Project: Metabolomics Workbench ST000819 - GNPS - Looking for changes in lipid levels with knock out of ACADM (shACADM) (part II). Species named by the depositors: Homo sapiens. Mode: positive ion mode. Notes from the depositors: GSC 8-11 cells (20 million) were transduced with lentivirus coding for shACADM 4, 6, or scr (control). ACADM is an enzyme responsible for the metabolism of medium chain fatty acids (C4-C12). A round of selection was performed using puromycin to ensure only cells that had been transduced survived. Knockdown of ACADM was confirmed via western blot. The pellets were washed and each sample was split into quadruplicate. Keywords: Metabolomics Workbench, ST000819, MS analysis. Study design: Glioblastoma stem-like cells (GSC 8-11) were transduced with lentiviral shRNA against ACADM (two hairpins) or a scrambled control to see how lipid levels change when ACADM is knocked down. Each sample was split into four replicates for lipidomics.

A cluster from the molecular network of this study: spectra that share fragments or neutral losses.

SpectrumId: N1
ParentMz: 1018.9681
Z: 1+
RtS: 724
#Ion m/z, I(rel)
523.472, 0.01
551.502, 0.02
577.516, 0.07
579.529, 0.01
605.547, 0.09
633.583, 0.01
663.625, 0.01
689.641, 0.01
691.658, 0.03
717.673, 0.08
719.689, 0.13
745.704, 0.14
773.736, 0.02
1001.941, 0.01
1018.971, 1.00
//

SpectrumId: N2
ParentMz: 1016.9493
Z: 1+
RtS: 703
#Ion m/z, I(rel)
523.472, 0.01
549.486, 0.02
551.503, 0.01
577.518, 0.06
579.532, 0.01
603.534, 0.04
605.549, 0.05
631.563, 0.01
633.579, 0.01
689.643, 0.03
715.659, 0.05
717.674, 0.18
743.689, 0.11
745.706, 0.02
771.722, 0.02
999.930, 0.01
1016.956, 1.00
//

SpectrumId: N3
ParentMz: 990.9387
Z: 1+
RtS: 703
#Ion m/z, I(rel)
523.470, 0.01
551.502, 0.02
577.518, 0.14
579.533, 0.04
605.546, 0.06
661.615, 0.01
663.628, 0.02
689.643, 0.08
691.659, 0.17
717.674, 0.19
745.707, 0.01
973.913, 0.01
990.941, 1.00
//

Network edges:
N1 - N2: 2.019 (+H2)
N1 - N3: 28.029 (+C2H4)

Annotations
N1: [M+NH4]+ of TG 62:1, C65H124O6 (rule-based lipid annotation).
N2: Ion formula probably C65H126NO6+.
N3: [M+NH4]+ of TG 60:1, C63H120O6 (rule-based lipid annotation). Only the total of carbons and double bonds is known.
